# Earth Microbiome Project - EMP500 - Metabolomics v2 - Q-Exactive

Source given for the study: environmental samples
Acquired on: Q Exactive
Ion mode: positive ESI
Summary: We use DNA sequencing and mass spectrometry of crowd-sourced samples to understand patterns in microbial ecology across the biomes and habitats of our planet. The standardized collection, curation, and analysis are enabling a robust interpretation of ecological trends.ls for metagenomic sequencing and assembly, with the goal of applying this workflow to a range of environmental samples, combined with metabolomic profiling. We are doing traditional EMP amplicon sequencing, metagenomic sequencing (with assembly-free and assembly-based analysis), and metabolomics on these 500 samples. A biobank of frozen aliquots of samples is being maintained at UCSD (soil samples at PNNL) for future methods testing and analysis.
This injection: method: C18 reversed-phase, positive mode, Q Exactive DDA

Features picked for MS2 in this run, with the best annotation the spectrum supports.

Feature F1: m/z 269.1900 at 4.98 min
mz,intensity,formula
81.0701,12,C6H9+
93.0700,10,C7H9+
95.0492,8,C6H7O+
95.0855,13,C7H11+
105.0699,11,C8H9+
107.0855,7,C8H11+
117.0698,21,C9H9+
119.0855,13,C9H11+
121.1011,8,
131.0855,13,C10H11+
145.1012,10,C11H13+
157.1012,8,C12H13+
159.1169,100,C12H15+
161.1325,8,C12H17+
187.1481,23,C14H19+ (C5H6O lost)
201.1273,9,C14H17O+ (C5H8 lost)
251.1797,8,C19H23+ (H2O lost)
269.1899,45,precursor
Annotation?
Ion formula C19H25O+; adduct and structure open. Confidence 1.00.

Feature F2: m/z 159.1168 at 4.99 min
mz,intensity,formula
55.0548,5,C4H7+
67.0546,6,C5H7+ (C7H8 lost)
79.0544,5,C6H7+ (C6H8 lost)
81.0701,100,C6H9+ (C6H6 lost)
95.0856,32,C7H11+ (C5H4 lost)
99.0805,62,
105.0699,8,C8H9+ (C4H6 lost)
117.0699,26,C9H9+ (C3H6 lost)
123.0804,11,
131.0855,23,C10H11+ (C2H4 lost)
144.0934,11,C11H12+•
159.1169,82,precursor
Identity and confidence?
Ion formula C12H15+; adduct and structure open. Confidence 0.98.

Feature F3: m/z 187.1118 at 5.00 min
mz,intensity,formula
81.0701,9,C6H9+
95.0855,7,C7H11+ (C6H4O lost)
105.0335,9,C7H5O+ (C6H10 lost)
105.0699,9,C8H9+ (C5H6O lost)
117.0699,14,C9H9+ (C4H6O lost)
119.0855,7,C9H11+ (C4H4O lost)
130.9385,11,
131.0492,7,C9H7O+ (C4H8 lost)
131.0855,25,C10H11+ (C3H4O lost)
143.0855,7,C11H11+ (C2H4O lost)
144.0934,7,C11H12+•
145.0647,15,C10H9O+ (C3H6 lost)
145.1012,29,C11H13+ (C2H2O lost)
159.0806,15,C11H11O+ (C2H4 lost)
159.1168,38,C12H15+ (CO lost)
169.1012,9,C13H13+ (H2O lost)
172.0882,14,C12H12O+•
187.1118,100,precursor
Best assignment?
Ion formula C13H15O+; adduct and structure open. Confidence 0.99.

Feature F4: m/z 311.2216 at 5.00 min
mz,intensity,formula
67.0546,46,C5H7+
69.0703,54,C5H9+
81.0701,89,C6H9+
83.0857,75,C6H11+
93.0699,85,C7H9+
95.0854,54,C7H11+
107.0856,59,C8H11+
111.0805,85,C7H11O+
119.0857,50,C9H11+
121.1012,100,
131.0856,53,C10H11+
133.1011,44,C10H13+
135.1168,54,C10H15+
145.1013,50,C11H13+
147.1169,65,C11H15+
149.0962,47,C10H13O+
275.2005,52,C18H27O2+ (2 H2O lost)
293.2099,92,
Identity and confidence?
Ion formula C18H31O4+; adduct and structure open. Class: Fatty Acyls. Confidence 1.00.

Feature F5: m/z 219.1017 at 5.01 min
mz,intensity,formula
69.0338,36,C4H5O+
81.0700,33,C6H9+
95.0855,17,C7H11+
99.0804,34,C6H11O+
105.0699,7,C8H9+
123.0804,15,C8H11O+ (C5H4O2 lost)
135.0804,6,C9H11O+ (C4H4O2 lost)
141.0909,9,
145.1011,12,C11H13+ (C2H2O3 lost)
151.0753,5,C9H11O2+ (C4H4O lost)
159.1166,5,
161.0960,4,C11H13O+ (C2H2O2 lost)
173.0960,18,C12H13O+ (CH2O2 lost)
189.0908,9,C12H13O2+ (CH2O lost)
191.1065,19,C12H15O2+ (CO lost)
201.0908,15,C13H13O2+ (H2O lost)
201.1636,8,
219.1016,100,precursor
Annotation?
Ion formula C13H15O3+; adduct and structure open. Confidence 0.99.

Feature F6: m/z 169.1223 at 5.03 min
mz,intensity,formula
55.0547,7,C4H7+
67.0546,46,C5H7+
69.0702,16,C5H9+
71.0494,7,C4H7O+ (C6H10O lost)
79.0544,6,C6H7+ (C4H10O2 lost)
81.0337,7,C5H5O+ (C5H12O lost)
81.0700,100,C6H9+ (C4H8O2 lost)
83.0493,6,C5H7O+ (C5H10O lost)
93.0699,6,C7H9+ (C3H8O2 lost)
95.0491,12,C6H7O+ (C4H10O lost)
95.0855,17,C7H11+ (C3H6O2 lost)
105.0699,7,C8H9+ (C2H8O2 lost)
107.0855,10,C8H11+ (C2H6O2 lost)
109.0648,7,C7H9O+ (C3H8O lost)
109.1012,39,C8H13+ (C2H4O2 lost)
123.1168,46,C9H15+ (CH2O2 lost)
133.1011,10,C10H13+ (2 H2O lost)
151.1117,9,C10H15O+ (H2O lost)
What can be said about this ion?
Ion formula C10H17O2+; adduct and structure open. Confidence 1.00.

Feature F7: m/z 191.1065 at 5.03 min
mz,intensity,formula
69.0338,100,C4H5O+
79.0544,4,C6H7+
81.0701,5,C6H9+
93.0700,9,C7H9+ (C5H6O2 lost)
95.0856,10,C7H11+ (C5H4O2 lost)
105.0699,17,C8H9+ (C4H6O2 lost)
107.0856,11,C8H11+ (C4H4O2 lost)
109.1012,7,C8H13+ (C4H2O2 lost)
121.0649,4,C8H9O+ (C4H6O lost)
121.1012,19,
135.1168,14,C10H15+ (C2O2 lost)
145.1012,20,C11H13+ (CH2O2 lost)
149.1326,4,
163.1118,7,C11H15O+ (CO lost)
173.0961,7,C12H13O+ (H2O lost)
191.1066,83,precursor
Best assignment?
Ion formula C12H15O2+; adduct and structure open. Confidence 1.00. Possibly an in-source product of F5.

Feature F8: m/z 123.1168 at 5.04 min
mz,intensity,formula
67.0546,22,C5H7+ (C4H8 lost)
79.0544,8,C6H7+ (C3H8 lost)
81.0700,100,C6H9+ (C3H6 lost)
95.0855,10,C7H11+ (C2H4 lost)
123.1168,28,precursor
Best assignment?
Ion formula C9H15+; adduct and structure open. Confidence 1.00.

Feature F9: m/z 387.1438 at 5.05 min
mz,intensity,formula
69.0338,9,C4H5O+
151.0391,100,C8H7O3+
173.0961,5,C12H13O+
191.1067,20,C12H15O2+
201.0910,9,C13H13O2+
219.1017,30,C13H15O3+
237.1123,24,C13H17O4+
What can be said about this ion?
C21H23O7+; most likely C21H22O7 as [M+H]+. No structure assigned. Confidence 0.98.
Possible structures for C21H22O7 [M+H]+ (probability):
  CC=CC1=CC2=C(CO1)C(OC(=O)c1c(C)cc(O)cc1O)C(C)(O)C(=O)C2: 0.25
  other: 0.75

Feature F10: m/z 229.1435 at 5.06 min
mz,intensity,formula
55.0548,4,C4H7+
67.0546,28,C5H7+
69.0702,9,C5H9+
79.0545,5,C6H7+
81.0701,32,C6H9+
83.0493,6,C5H7O+
91.0543,10,C7H7+
93.0699,7,C7H9+
105.0699,15,C8H9+
107.0855,28,C8H11+
109.1012,100,C8H13+
123.1168,28,C9H15+
133.1012,45,C10H13+ (C2H8O4 lost)
151.1118,18,C10H15O+ (C2H6O3 lost)
169.1223,6,C10H17O2+ (C2H4O2 lost)
What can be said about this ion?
Ion formula C12H21O4+; adduct and structure open. Confidence 1.00.

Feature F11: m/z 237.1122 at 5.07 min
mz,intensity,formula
69.0338,66,C4H5O+
81.0701,33,C6H9+
93.0699,18,C7H9+
95.0856,46,C7H11+
105.0699,20,C8H9+
107.0855,29,C8H11+
109.1012,39,C8H13+
121.1012,34,
123.1168,27,C9H15+
135.1167,15,C10H15+
145.1011,14,C11H13+ (C2H4O4 lost)
163.1482,16,
177.1638,17,
191.1066,100,C12H15O2+ (CH2O2 lost)
201.0910,30,C13H13O2+ (2 H2O lost)
219.1016,58,C13H15O3+ (H2O lost)
219.1742,21,
237.1120,40,precursor
Annotation?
Ion formula C13H17O4+; adduct and structure open. Confidence 1.00.

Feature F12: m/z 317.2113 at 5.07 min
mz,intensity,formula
81.0700,44,C6H9+
93.0699,34,C7H9+
95.0855,34,C7H11+
105.0699,28,C8H9+
107.0855,52,C8H11+
109.1012,25,C8H13+
119.0855,30,C9H11+
121.1011,29,
135.0803,25,C9H11O+
147.1167,29,C11H15+
161.1324,70,C12H17+
167.0339,29,
189.1272,27,C13H17O+
229.1223,35,C15H17O2+ (C5H12O lost)
243.1380,33,C16H19O2+ (C4H10O lost)
271.2054,27,C19H27O+ (CH2O2 lost)
299.2006,78,C20H27O2+ (H2O lost)
317.2106,100,precursor
Best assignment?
Ion formula C20H29O3+; adduct and structure open. Confidence 1.00.
Possible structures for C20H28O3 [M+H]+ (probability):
  hydroxyretinoate, CC(C=CC1=C(C)C(O)CCC1(C)C)=CC=CC(C)=CC(=O)O: 0.41
  Hardwickic acid, CC1CCC2(C)C(C(=O)O)=CCCC2C1(C)CCc1ccoc1: 0.04
  other: 0.55

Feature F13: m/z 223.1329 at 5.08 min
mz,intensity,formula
81.0701,52,C6H9+
83.0857,42,C6H11+
93.0699,53,C7H9+
95.0856,63,C7H11+
99.0805,41,C6H11O+
107.0855,100,C8H11+
109.1012,56,C8H13+
121.1012,74,
135.1168,57,C10H15+ (C3H4O3 lost)
145.1012,62,C11H13+ (C2H6O3 lost)
147.1169,34,C11H15+ (C2H4O3 lost)
149.1326,48,C11H17+ (C2H2O3 lost)
163.1117,37,C11H15O+ (C2H4O2 lost)
163.1482,35,
177.1274,43,C12H17O+ (CH2O2 lost)
191.1066,38,C12H15O2+ (CH4O lost)
205.1224,34,C13H17O2+ (H2O lost)
223.1324,69,precursor
Annotation?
C13H19O3+; most likely C13H18O3 as [M+H]+. No structure assigned. Confidence 0.73.

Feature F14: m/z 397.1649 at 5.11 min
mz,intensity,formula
95.0855,5,C7H11+
105.0335,100,C7H5O+
107.0491,5,C7H7O+
109.1012,4,C8H13+
195.0287,9,C9H7O5+
215.1068,7,C14H15O2+
231.0651,10,C13H11O4+
233.1171,6,C14H17O3+
249.0756,7,C13H13O5+
255.0653,11,C15H11O4+
283.0964,5,C17H15O4+
307.0964,12,C19H15O4+ (C4H10O2 lost)
309.1120,13,C19H17O4+ (C4H8O2 lost)
325.1068,5,C19H17O5+ (C4H8O lost)
327.1227,11,C19H19O5+ (C4H6O lost)
351.1591,5,C22H23O4+ (CH2O2 lost)
361.1435,21,C23H21O4+ (2 H2O lost)
379.1541,36,C23H23O5+ (H2O lost)
Identity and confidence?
Ion formula C23H25O6+; adduct and structure open. Class: Benzene and substituted derivatives. Confidence 0.98.

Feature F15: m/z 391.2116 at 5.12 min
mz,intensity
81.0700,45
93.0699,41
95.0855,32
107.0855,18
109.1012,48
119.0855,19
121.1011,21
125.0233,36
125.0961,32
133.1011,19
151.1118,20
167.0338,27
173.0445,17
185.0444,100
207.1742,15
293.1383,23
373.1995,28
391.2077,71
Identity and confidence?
No confident match or formula.

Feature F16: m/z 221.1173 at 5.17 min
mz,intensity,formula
69.0702,19,C5H9+
81.0701,52,C6H9+
93.0699,24,C7H9+
95.0856,70,C7H11+
105.0699,47,C8H9+
107.0855,38,C8H11+
109.1012,51,C8H13+
119.0856,44,C9H11+
121.1012,32,
123.1168,27,C9H15+ (C4H2O3 lost)
133.1011,45,C10H13+ (C3H4O3 lost)
147.1168,72,C11H15+ (C2H2O3 lost)
161.1325,54,
163.1481,19,
165.1275,21,C11H17O+ (C2O2 lost)
175.1481,30,
203.1796,68,
221.1172,100,precursor
What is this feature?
Ion formula C13H17O3+; adduct and structure open. Confidence 1.00.

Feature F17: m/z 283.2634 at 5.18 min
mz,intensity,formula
55.0548,30,C4H7+
57.0704,57,C4H9+
67.0546,42,C5H7+
69.0702,70,C5H9+
71.0859,69,C5H11+
81.0701,100,C6H9+
83.0857,62,C6H11+
93.0700,44,C7H9+
95.0856,96,C7H11+
97.1012,47,C7H13+
105.0336,86,
107.0856,53,C8H11+
109.1012,61,C8H13+
121.1012,44,
123.1170,31,C9H15+
135.1168,57,C10H15+
137.1325,57,C10H17+
149.1326,35,C11H17+
Best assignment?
C18H35O2+; most likely C18H34O2 as [M+H]+. No structure assigned. Confidence 0.78.

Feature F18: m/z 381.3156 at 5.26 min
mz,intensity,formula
81.0701,32,C6H9+
95.0856,46,C7H11+
105.0699,23,C8H9+
107.0855,56,C8H11+
109.1012,29,C8H13+
119.0856,27,C9H11+
121.1012,35,
133.1012,25,C10H13+
135.1168,31,C10H15+
147.1169,27,C11H15+
159.1169,31,C12H15+
161.1326,28,C12H17+
173.1326,27,C13H17+
189.1637,35,C14H21+
191.1793,29,C14H23+
201.1637,23,C15H21+
363.3049,28,C27H39+ (H2O lost)
381.3149,100,precursor
Which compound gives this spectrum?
Tentative composition C27H41O+. Confidence 0.76.

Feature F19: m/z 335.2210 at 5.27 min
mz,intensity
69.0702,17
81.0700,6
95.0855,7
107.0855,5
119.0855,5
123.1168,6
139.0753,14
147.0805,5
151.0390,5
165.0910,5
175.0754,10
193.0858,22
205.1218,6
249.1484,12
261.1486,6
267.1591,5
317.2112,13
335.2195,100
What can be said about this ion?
Unknown.

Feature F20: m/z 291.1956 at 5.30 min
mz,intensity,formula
67.0546,25,C5H7+
79.0545,26,C6H7+
81.0701,72,C6H9+
93.0700,39,C7H9+
95.0492,23,C6H7O+
95.0856,44,C7H11+
97.0649,25,C6H9O+
107.0856,34,C8H11+
109.0649,86,C7H9O+
119.0856,29,C9H11+
121.1012,49,
123.0805,72,C8H11O+
131.0856,26,C10H11+
145.1012,30,C11H13+
149.0962,48,C10H13O+
163.1118,35,C11H15O+
273.1852,33,C18H25O2+ (H2O lost)
291.1956,100,precursor
What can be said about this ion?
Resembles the [M+H-H2O]+ spectrum of FA 18:3;O2 (m/z 293.2111); the precursor differs by -H2. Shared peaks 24, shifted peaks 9. Ion formula C18H27O3+. The scaffold is a hypothesis.

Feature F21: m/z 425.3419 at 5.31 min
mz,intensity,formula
81.0701,68,C6H9+
85.0649,51,C5H9O+
95.0855,100,C7H11+
107.0855,68,C8H11+
109.1012,74,C8H13+
119.0855,39,C9H11+
121.1012,54,
123.1168,39,C9H15+
133.1011,41,C10H13+
135.1167,57,C10H15+
137.0597,50,C8H9O2+
153.0546,52,
159.1169,36,C12H15+
161.1326,35,C12H17+
177.0910,46,C11H13O2+
201.1637,40,C15H21+
407.3312,48,C29H43O+ (H2O lost)
425.3418,61,precursor
Best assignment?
Ion formula C29H45O2+; adduct and structure open. Class: Prenol lipids. Confidence 0.90.

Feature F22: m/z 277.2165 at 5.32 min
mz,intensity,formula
81.0701,26,C6H9+
93.0699,29,C7H9+
95.0856,35,C7H11+
107.0855,25,C8H11+
109.1012,24,C8H13+
111.0805,13,C7H11O+
119.0855,24,C9H11+
121.1012,35,
133.1012,19,C10H13+
135.1168,28,C10H15+
145.1012,14,C11H13+
147.1169,18,C11H15+
149.1327,15,C11H17+
151.1118,13,C10H15O+
153.1274,13,C10H17O+
241.1951,32,C18H25+ (2 H2O lost)
259.2053,29,C18H27O+ (H2O lost)
277.2157,100,precursor
Identity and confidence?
Ion formula C18H29O2+; adduct and structure open. Confidence 1.00.

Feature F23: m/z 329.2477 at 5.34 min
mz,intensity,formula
81.0701,32,C6H9+
93.0699,16,C7H9+
95.0856,29,C7H11+
105.0699,18,C8H9+
107.0855,28,C8H11+
109.1012,23,C8H13+
119.0855,24,C9H11+
121.1012,24,
133.1011,18,C10H13+
135.1168,14,C10H15+
145.1012,19,C11H13+
147.1168,28,C11H15+
159.1168,30,C12H15+
161.1325,20,C12H17+
173.1325,21,C13H17+
187.1481,17,C14H19+
215.1795,21,C16H23+
329.2475,100,precursor
Annotation?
Ion formula C22H33O2+; adduct and structure open. Confidence 1.00.

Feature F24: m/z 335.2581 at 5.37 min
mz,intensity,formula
55.0548,22,C4H7+
57.0340,32,C3H5O+
67.0546,87,C5H7+
69.0702,28,C5H9+
79.0544,46,C6H7+
81.0701,100,C6H9+
83.0857,14,C6H11+
91.0543,18,C7H7+
93.0699,60,C7H9+
95.0855,92,C7H11+
105.0699,15,C8H9+
107.0855,36,C8H11+
109.1012,39,C8H13+
119.0855,15,C9H11+
121.1012,32,
133.1011,13,C10H13+
135.1167,21,C10H15+
335.2571,100,precursor
Identity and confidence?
Ion formula C21H35O3+; adduct and structure open. Confidence 1.00.

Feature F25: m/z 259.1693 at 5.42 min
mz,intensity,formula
81.0701,12,C6H9+
93.0699,11,C7H9+
105.0699,9,C8H9+
107.0856,12,C8H11+
109.0648,8,C7H9O+
119.0856,9,C9H11+
121.1011,15,
131.0855,15,C10H11+
145.1012,10,C11H13+
149.0961,45,C10H13O+
151.1118,24,C10H15O+
157.1014,10,C12H13+
159.1168,14,C12H15+
161.0962,8,C11H13O+ (C6H10O lost)
199.1481,11,C15H19+ (C2H4O2 lost)
213.1637,16,C16H21+ (CH2O2 lost)
241.1587,24,C17H21O+ (H2O lost)
259.1686,100,precursor
Which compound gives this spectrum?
Ion formula C17H23O2+; adduct and structure open. Confidence 1.00.

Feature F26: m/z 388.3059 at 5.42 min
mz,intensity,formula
72.0447,8,C3H6NO+
81.0701,12,C6H9+
84.0446,12,C4H6NO+
86.0601,23,C4H8NO+
95.0855,11,C7H11+
96.0444,7,C5H6NO+
98.0601,45,C5H8NO+
102.0550,19,C4H8NO2+
114.0550,31,C5H8NO2+
116.0706,46,C5H10NO2+
132.0656,63,C5H10NO3+
316.2633,9,C21H34NO+ (H8O4 lost)
322.2744,8,C20H36NO2+ (CH6O3 lost)
334.2741,19,C21H36NO2+ (3 H2O lost)
340.2849,10,C20H38NO3+ (CH4O2 lost)
352.2848,100,C21H38NO3+ (2 H2O lost)
370.2951,59,C21H40NO4+ (H2O lost)
388.3057,17,precursor
What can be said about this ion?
Ion formula C21H42NO5+; adduct and structure open. Confidence 0.98.

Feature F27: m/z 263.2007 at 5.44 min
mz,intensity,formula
55.0548,19,C4H7+
81.0701,50,C6H9+
93.0699,39,C7H9+
95.0855,45,C7H11+
107.0855,60,C8H11+
109.1012,33,C8H13+
119.0855,19,C9H11+
121.1012,59,
123.1168,22,C9H15+
133.1012,30,C10H13+
135.1168,46,C10H15+
147.1168,32,C11H15+
149.1325,100,C11H17+
163.1481,21,C12H19+
193.1223,18,C12H17O2+ (C5H10 lost)
203.1795,42,C15H23+ (C2H4O2 lost)
207.1379,18,C13H19O2+ (C4H8 lost)
263.2007,92,precursor
Which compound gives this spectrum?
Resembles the [M+H]+ spectrum of b-Caryophyllene oxide (C=C1CCC2OC2(C)CCC2C1CC2(C)C, m/z 221.1900); the precursor differs by +C2H2O. (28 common, 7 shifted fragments) Ion C17H27O2+, neutral C17H26O2. Likely change: an acetyl group added. The formula is firmer than the structure.

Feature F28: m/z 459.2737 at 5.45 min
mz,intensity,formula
81.0701,16,C6H9+
93.0699,7,C7H9+
95.0855,22,C7H11+
107.0855,8,C8H11+
109.1012,15,C8H13+
121.1012,9,
123.1168,13,C9H15+
133.1010,4,C10H13+
135.1168,7,C10H15+
149.1326,5,C11H17+
151.1117,5,C10H15O+
153.0547,4,C8H9O3+
163.1481,4,C12H19+
167.0339,100,C8H7O4+
181.0494,7,C9H9O4+
235.0967,6,C13H15O4+
441.2632,6,C27H37O5+ (H2O lost)
What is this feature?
Ion formula C27H39O6+; adduct and structure open. Confidence 0.98.

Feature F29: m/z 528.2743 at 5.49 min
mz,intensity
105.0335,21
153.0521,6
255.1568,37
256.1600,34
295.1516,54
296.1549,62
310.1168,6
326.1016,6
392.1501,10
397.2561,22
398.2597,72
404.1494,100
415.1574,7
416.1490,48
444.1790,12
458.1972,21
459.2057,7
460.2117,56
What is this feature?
No annotation.
